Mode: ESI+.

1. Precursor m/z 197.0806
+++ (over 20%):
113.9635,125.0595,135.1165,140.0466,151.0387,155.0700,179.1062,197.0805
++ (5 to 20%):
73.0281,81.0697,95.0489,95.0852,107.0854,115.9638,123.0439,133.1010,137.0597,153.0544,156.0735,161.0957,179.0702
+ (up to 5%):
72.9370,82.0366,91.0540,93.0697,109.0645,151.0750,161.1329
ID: Likely formula C10H12O4 ([M+H]+, ion C10H13O4+). (p = 0.81). Elutes at 514 s.
Peak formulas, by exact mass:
- m/z 73.0281 C3H5O2+
- m/z 81.0697 C6H9+
- m/z 91.0540 C7H7+
- m/z 93.0697 C7H9+
- m/z 95.0489 C6H7O+
- m/z 95.0852 C7H11+
- m/z 107.0854 C8H11+ (loss of C2H2O4)
- m/z 123.0439 C7H7O2+ (loss of C3H6O2)
- m/z 125.0595 C7H9O2+ (loss of C3H4O2)
- m/z 137.0597 C8H9O2+ (loss of C2H4O2)
- m/z 140.0466 C7H8O3+•
- m/z 151.0387 C8H7O3+ (loss of C2H6O)
- m/z 151.0750 C9H11O2+ (loss of CH2O2)
- m/z 153.0544 C8H9O3+ (loss of C2H4O)
- m/z 155.0700 C8H11O3+ (loss of C2H2O)
- m/z 179.0702 C10H11O3+ (loss of H2O)
- m/z 197.0805 precursor

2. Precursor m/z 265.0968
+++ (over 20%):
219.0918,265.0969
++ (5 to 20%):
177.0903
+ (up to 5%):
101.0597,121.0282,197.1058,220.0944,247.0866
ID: The ion is C16H13N2O2+. (p = 0.96). Elutes at 518 s.
Peak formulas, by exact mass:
- m/z 219.0918 C15H11N2+ (loss of CH2O2)
- m/z 247.0866 C16H11N2O+ (loss of H2O)
- m/z 265.0969 precursor
Candidates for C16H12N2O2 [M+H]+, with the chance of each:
- 2-(3-hydroxy-1H-indol-2-yl)-1H-indol-3-ol, Oc1c(-c2[nH]c3ccccc3c2O)[nH]c2ccccc12 (16%)
- other (84%)

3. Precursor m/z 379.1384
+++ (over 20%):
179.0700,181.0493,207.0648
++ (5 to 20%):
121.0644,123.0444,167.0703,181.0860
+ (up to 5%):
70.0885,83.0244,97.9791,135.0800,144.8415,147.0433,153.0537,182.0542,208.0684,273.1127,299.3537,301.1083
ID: Likely formula C19H22O8 ([M+H]+, ion C19H23O8+). (p = 0.93). Elutes at 518 s.
Peak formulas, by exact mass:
- m/z 121.0644 C8H9O+
- m/z 123.0444 C7H7O2+
- m/z 135.0800 C9H11O+
- m/z 153.0537 C8H9O3+
- m/z 167.0703 C9H11O3+
- m/z 179.0700 C10H11O3+
- m/z 181.0493 C9H9O4+
- m/z 181.0860 C10H13O3+
- m/z 207.0648 C11H11O4+
- m/z 273.1127 C16H17O4+
Candidates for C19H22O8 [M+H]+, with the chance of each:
- COc1cc(C(=O)C(CO)c2cc(OC)c(O)c(OC)c2)cc(OC)c1O (18%)
- COc1cc(C(=O)C(CO)Oc2c(OC)cccc2OC)cc(OC)c1O (7%)
- other (75%)

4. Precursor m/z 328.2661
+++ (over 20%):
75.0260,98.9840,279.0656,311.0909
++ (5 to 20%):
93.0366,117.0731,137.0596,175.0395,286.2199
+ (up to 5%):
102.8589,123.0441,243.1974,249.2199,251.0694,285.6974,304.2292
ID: No annotation. Elutes at 520 s.

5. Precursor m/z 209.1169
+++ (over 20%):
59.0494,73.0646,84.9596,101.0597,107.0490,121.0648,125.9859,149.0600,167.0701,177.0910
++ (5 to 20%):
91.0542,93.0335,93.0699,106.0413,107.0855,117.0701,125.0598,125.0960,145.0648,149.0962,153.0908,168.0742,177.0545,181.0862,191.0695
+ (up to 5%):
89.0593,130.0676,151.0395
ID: The ion is C12H17O3+. Possibly formed in the source. (p = 0.99). Elutes at 520 s.
Peak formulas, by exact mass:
- m/z 59.0494 C3H7O+
- m/z 73.0646 C4H9O+
- m/z 91.0542 C7H7+
- m/z 93.0335 C6H5O+
- m/z 93.0699 C7H9+
- m/z 101.0597 C5H9O2+
- m/z 107.0490 C7H7O+
- m/z 107.0855 C8H11+
- m/z 117.0701 C9H9+ (loss of C3H8O3)
- m/z 121.0648 C8H9O+ (loss of C4H8O2)
- m/z 125.0598 C7H9O2+ (loss of C5H8O)
- m/z 125.0960 C8H13O+ (loss of C4H4O2)
- m/z 145.0648 C10H9O+ (loss of C2H8O2)
- m/z 149.0600 C9H9O2+ (loss of C3H8O)
- m/z 149.0962 C10H13O+ (loss of C2H4O2)
- m/z 151.0395 C8H7O3+ (loss of C4H10)
- m/z 153.0908 C9H13O2+ (loss of C3H4O)
- m/z 167.0701 C9H11O3+ (loss of C3H6)
- m/z 177.0910 C11H13O2+ (loss of CH4O)
- m/z 181.0862 C10H13O3+ (loss of C2H4)

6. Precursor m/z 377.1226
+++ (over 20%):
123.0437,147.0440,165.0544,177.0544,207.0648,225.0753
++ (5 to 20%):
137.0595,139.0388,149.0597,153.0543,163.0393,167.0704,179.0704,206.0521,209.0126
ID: Likely formula C19H20O8 ([M+H]+, ion C19H21O8+). Class: Flavonoids. (p = 0.94). Elutes at 520 s.
Peak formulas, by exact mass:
- m/z 123.0437 C7H7O2+
- m/z 137.0595 C8H9O2+
- m/z 139.0388 C7H7O3+
- m/z 147.0440 C9H7O2+
- m/z 149.0597 C9H9O2+
- m/z 153.0543 C8H9O3+
- m/z 163.0393 C9H7O3+
- m/z 165.0544 C9H9O3+
- m/z 167.0704 C9H11O3+
- m/z 177.0544 C10H9O3+
- m/z 179.0704 C10H11O3+
- m/z 207.0648 C11H11O4+
- m/z 225.0753 C11H13O5+

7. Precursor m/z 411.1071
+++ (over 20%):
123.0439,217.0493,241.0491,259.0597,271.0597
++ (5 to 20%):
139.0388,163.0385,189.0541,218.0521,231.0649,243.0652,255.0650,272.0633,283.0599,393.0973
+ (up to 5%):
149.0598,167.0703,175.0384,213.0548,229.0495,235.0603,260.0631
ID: The ion is C22H19O8+. (p = 1.00). Elutes at 522 s.
Peak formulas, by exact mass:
- m/z 123.0439 C7H7O2+
- m/z 139.0388 C7H7O3+
- m/z 149.0598 C9H9O2+
- m/z 163.0385 C9H7O3+
- m/z 189.0541 C11H9O3+
- m/z 213.0548 C13H9O3+
- m/z 217.0493 C12H9O4+
- m/z 229.0495 C13H9O4+
- m/z 231.0649 C13H11O4+
- m/z 241.0491 C14H9O4+
- m/z 243.0652 C14H11O4+
- m/z 255.0650 C15H11O4+
- m/z 259.0597 C14H11O5+
- m/z 271.0597 C15H11O5+
- m/z 283.0599 C16H11O5+
- m/z 393.0973 C22H17O7+ (loss of H2O)

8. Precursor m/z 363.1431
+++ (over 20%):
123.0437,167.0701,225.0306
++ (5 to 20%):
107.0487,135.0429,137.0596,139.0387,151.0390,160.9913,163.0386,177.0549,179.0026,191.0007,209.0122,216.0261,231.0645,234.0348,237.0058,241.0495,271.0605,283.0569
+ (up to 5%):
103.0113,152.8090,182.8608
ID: The ion is C19H23O7+. (p = 0.93). Elutes at 525 s.
Peak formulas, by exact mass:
- m/z 107.0487 C7H7O+
- m/z 123.0437 C7H7O2+
- m/z 137.0596 C8H9O2+
- m/z 139.0387 C7H7O3+
- m/z 151.0390 C8H7O3+
- m/z 163.0386 C9H7O3+
- m/z 167.0701 C9H11O3+
- m/z 177.0549 C10H9O3+
- m/z 231.0645 C13H11O4+

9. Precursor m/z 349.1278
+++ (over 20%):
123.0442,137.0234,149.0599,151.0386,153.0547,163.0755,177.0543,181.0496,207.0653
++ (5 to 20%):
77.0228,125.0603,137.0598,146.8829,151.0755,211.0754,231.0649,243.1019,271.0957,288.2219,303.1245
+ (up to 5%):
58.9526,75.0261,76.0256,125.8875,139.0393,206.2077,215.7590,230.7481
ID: The ion is C18H21O7+. (p = 1.00). Elutes at 527 s.
Peak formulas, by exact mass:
- m/z 77.0228 C2H5O3+
- m/z 123.0442 C7H7O2+
- m/z 125.0603 C7H9O2+
- m/z 137.0234 C7H5O3+
- m/z 137.0598 C8H9O2+
- m/z 139.0393 C7H7O3+
- m/z 149.0599 C9H9O2+
- m/z 151.0386 C8H7O3+
- m/z 151.0755 C9H11O2+
- m/z 153.0547 C8H9O3+
- m/z 163.0755 C10H11O2+
- m/z 177.0543 C10H9O3+
- m/z 181.0496 C9H9O4+
- m/z 207.0653 C11H11O4+
- m/z 211.0754 C14H11O2+
- m/z 231.0649 C13H11O4+
- m/z 243.1019 C15H15O3+
- m/z 271.0957 C16H15O4+ (loss of C2H6O3)

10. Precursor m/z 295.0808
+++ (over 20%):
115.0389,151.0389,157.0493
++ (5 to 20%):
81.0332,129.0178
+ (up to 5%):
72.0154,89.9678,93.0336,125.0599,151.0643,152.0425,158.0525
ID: Best ion formula, uncertain: C14H15O7+. (p = 0.89). Elutes at 529 s.
Peak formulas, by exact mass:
- m/z 81.0332 C5H5O+
- m/z 115.0389 C5H7O3+
- m/z 125.0599 C7H9O2+
- m/z 129.0178 C5H5O4+
- m/z 151.0389 C8H7O3+
- m/z 157.0493 C7H9O4+

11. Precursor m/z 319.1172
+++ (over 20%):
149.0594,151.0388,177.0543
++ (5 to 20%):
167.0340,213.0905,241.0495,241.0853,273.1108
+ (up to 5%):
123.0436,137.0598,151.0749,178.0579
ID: Likely formula C17H18O6 ([M+H]+, ion C17H19O6+). (p = 0.98). Elutes at 530 s.
Peak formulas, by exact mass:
- m/z 123.0436 C7H7O2+
- m/z 149.0594 C9H9O2+
- m/z 151.0388 C8H7O3+
- m/z 167.0340 C8H7O4+
- m/z 177.0543 C10H9O3+
- m/z 213.0905 C14H13O2+
- m/z 241.0495 C14H9O4+ (loss of C3H10O2)
- m/z 241.0853 C15H13O3+ (loss of C2H6O3)
- m/z 273.1108 C16H17O4+ (loss of CH2O2)
Candidates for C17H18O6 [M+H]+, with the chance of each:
- COc1cc(C(=O)C(CO)c2ccc(O)c(OC)c2)ccc1O (41%)
- Erone, COc1cc(C(=O)C(CO)Oc2ccccc2OC)ccc1O (18%)
- COc1ccc(C(=O)C(O)Cc2ccc(O)c(OC)c2)c(O)c1 (7%)
- COc1ccc(O)c(C(=O)C(CO)c2ccc(OC)c(O)c2)c1 (4%)
- other (30%)

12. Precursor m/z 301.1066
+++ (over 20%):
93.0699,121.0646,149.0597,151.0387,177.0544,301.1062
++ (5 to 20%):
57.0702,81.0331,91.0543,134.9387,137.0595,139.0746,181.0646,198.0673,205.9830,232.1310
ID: Likely formula C17H16O5 ([M+H]+, ion C17H17O5+). Class: Neoflavonoids. (p = 0.96). Elutes at 531 s.
Peak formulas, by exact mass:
- m/z 57.0702 C4H9+
- m/z 81.0331 C5H5O+
- m/z 91.0543 C7H7+
- m/z 93.0699 C7H9+
- m/z 121.0646 C8H9O+
- m/z 137.0595 C8H9O2+
- m/z 139.0746 C8H11O2+
- m/z 149.0597 C9H9O2+
- m/z 151.0387 C8H7O3+
- m/z 177.0544 C10H9O3+
- m/z 181.0646 C13H9O+
- m/z 301.1062 precursor
Candidates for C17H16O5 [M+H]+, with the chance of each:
- COc1cc(C2CC(=O)Oc3cc(O)cc(C)c32)ccc1O (30%)
- COc1cc(C2CC(=O)Oc3cc(C)cc(O)c32)ccc1O (14%)
- COc1ccc2c(c1)OC(=O)CC2c1ccc(O)c(OC)c1 (8%)
- COc1cc(C2CC(=O)Oc3ccc(O)c(C)c32)ccc1O (4%)
- other (44%)

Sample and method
The study covers: Aspergillaceae sp., Meruliaceae sp.
Acquired on: Q Exactive Plus
Preparation in this study: Swabs extracted in ethanol, dried and reconstituted in 5% acetonitrile/water with 0.1% formic acid; wood shavings (20 mg) extracted in 50/50 methanol/water overnight; reversed-phase LC-MS/MS on Q Exactive Plus.
Run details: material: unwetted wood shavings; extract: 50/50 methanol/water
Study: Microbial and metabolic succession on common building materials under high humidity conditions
Keywords: metabolomics, built environment, wood
MassIVE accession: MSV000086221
